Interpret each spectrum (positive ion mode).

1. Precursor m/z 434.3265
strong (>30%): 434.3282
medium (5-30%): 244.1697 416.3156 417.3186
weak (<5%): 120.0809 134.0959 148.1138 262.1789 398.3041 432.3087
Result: The ion is C26H44NO4+. (p = 0.99). RT 230 s.
Fragment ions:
  434.3282: C26H44NO4+ (precursor)
  416.3156: C26H42NO3+ (H2O lost)
  398.3041: C26H40NO2+ (2 H2O lost)
  262.1789: C16H24NO2+
  244.1697: C16H22NO+
  134.0959: C9H12N+
  120.0809: C8H10N+

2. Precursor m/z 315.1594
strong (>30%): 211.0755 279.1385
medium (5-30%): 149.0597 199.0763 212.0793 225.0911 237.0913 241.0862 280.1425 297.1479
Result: The ion is C19H23O4+. (p = 1.00). RT 171 s.
Fragment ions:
  297.1479: C19H21O3+ (H2O lost)
  279.1385: C19H19O2+ (2 H2O lost)
  241.0862: C15H13O3+ (C4H10O lost)
  237.0913: C16H13O2+ (C3H10O2 lost)
  225.0911: C15H13O2+ (C4H10O2 lost)
  211.0755: C14H11O2+
  149.0597: C9H9O2+

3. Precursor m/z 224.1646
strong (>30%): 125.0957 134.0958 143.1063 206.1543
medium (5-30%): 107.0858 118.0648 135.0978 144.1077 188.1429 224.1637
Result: C13H22NO2+; most likely C13H21NO2 as [M+H]+. No structure assigned. (p = 0.94). RT 216 s.
Fragment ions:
  224.1637: C13H22NO2+ (precursor)
  206.1543: C13H20NO+ (H2O lost)
  188.1429: C13H18N+ (2 H2O lost)
  143.1063: C8H15O2+ (C5H7N lost)
  134.0958: C9H12N+ (C4H10O2 lost)
  125.0957: C8H13O+ (C5H9NO lost)
  118.0648: C8H8N+
  107.0858: C8H11+

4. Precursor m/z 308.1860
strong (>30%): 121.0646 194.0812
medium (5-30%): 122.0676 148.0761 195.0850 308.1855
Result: C17H26NO4+; most likely C17H25NO4 as [M+H]+. No structure assigned. (p = 0.99). RT 181 s.
Chance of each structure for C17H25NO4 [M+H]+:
  CCCCCC(=O)CC(NCCc1ccc(O)cc1)C(=O)O (in silico) 17%
  none of these 83%
Fragment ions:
  308.1855: C17H26NO4+ (precursor)
  194.0812: C10H12NO3+
  148.0761: C9H10NO+
  121.0646: C8H9O+

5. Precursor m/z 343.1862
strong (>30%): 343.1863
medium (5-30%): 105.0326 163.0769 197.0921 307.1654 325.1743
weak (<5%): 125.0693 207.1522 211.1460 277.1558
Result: C16H27N2O6+; most likely C16H26N2O6 as [M+H]+. No structure assigned. (p = 0.94). RT 161 s.
Fragment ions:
  343.1863: C16H27N2O6+ (precursor)
  325.1743: C16H25N2O5+ (H2O lost)
  307.1654: C16H23N2O4+ (2 H2O lost)
  197.0921: C9H13N2O3+
  105.0326: C7H5O+

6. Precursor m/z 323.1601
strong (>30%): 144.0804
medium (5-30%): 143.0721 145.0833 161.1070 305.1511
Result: C16H23N2O5+; most likely C16H22N2O5 as [M+H]+. No structure assigned. (p = 0.97). RT 156 s.
Chance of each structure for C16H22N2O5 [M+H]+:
  NCCc1cn(C2OC(CO)C(O)C(O)C2O)c2ccccc12 25%
  none of these 75%
Fragment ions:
  161.1070: C10H13N2+
  144.0804: C10H10N+
  143.0721: C10H9N+•

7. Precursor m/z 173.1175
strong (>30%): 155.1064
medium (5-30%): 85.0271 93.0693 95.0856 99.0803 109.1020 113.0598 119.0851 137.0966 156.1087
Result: C9H17O3+; most likely C9H16O3 as [M+H]+. No structure assigned. (p = 0.95). RT 204 s.
Chance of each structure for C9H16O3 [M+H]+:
  4-oxononanoic acid, CCCCCC(=O)CCC(=O)O 20%
  6-(2-hydroxybutyl)oxan-2-one, CCC(O)CC1CCCC(=O)O1 6%
  none of these 74%
Fragment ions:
  155.1064: C9H15O2+ (H2O lost)
  137.0966: C9H13O+ (2 H2O lost)
  119.0851: C9H11+ (3 H2O lost)
  113.0598: C6H9O2+ (C3H8O lost)
  99.0803: C6H11O+ (C3H6O2 lost)
  95.0856: C7H11+ (C2H6O3 lost)
  93.0693: C7H9+ (C2H8O3 lost)

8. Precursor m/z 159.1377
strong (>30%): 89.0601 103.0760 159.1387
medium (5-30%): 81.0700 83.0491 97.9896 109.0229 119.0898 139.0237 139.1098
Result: C9H19O2+; most likely C9H18O2 as [M+H]+. No structure assigned. (p = 0.97). RT 264 s.
Chance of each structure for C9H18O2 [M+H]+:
  Perlargonic acid, CCCCCCCCC(=O)O 35%
  Methyl n-octanoate, CCCCCCCC(=O)OC 23%
  7-methyloctanoic acid, CC(C)CCCCCC(=O)O 6%
  none of these 36%
Fragment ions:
  159.1387: C9H19O2+ (precursor)
  103.0760: C5H11O2+ (C4H8 lost)
  83.0491: C5H7O+ (C4H12O lost)
  81.0700: C6H9+ (C3H10O2 lost)

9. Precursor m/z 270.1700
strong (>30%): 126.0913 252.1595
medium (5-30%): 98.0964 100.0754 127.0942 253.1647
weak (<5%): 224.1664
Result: C14H24NO4+; most likely C14H23NO4 as [M+H]+. No structure assigned. (p = 0.95). RT 206 s.
Fragment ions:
  252.1595: C14H22NO3+ (H2O lost)
  126.0913: C7H12NO+
  100.0754: C5H10NO+
  98.0964: C6H12N+

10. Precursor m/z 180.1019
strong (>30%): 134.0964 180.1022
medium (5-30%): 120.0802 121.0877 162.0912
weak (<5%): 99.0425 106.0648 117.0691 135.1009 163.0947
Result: The ion is C10H14NO2+. (p = 1.00). RT 192 s.
Fragment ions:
  180.1022: C10H14NO2+ (precursor)
  162.0912: C10H12NO+ (H2O lost)
  134.0964: C9H12N+ (CH2O2 lost)
  121.0877: C8H11N+•
  120.0802: C8H10N+ (C2H4O2 lost)
  117.0691: C9H9+ (CH5NO2 lost)
  106.0648: C7H8N+ (C3H6O2 lost)

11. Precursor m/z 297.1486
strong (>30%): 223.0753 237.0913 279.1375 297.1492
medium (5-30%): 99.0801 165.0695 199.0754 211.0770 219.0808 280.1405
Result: The ion is C19H21O3+. (p = 1.00). RT 182 s.
Fragment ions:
  297.1492: C19H21O3+ (precursor)
  279.1375: C19H19O2+ (H2O lost)
  237.0913: C16H13O2+ (C3H8O lost)
  223.0753: C15H11O2+ (C4H10O lost)
  219.0808: C16H11O+ (C3H10O2 lost)
  199.0754: C13H11O2+ (C6H10O lost)
  165.0695: C13H9+
  99.0801: C6H11O+

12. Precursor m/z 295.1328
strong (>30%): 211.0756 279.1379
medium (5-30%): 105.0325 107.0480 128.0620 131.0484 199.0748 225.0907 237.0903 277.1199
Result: The ion is C19H19O3+. (p = 0.98). RT 170 s.
Fragment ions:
  237.0903: C16H13O2+ (C3H6O lost)
  225.0907: C15H13O2+ (C4H6O lost)
  211.0756: C14H11O2+ (C5H8O lost)
  199.0748: C13H11O2+ (C6H8O lost)
  131.0484: C9H7O+
  128.0620: C10H8+•
  107.0480: C7H7O+
  105.0325: C7H5O+

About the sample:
Organism: Homo sapiens
Mass spectrometer: maXis
Sample: recent antibiotic use: <1 month; extract: ethanol extraction; material: stool
Dataset: CMI - UVA Fecal Metabolomics 10.11.2018
Keywords: CMI, GNPS, Fecal, Metabolomics
MassIVE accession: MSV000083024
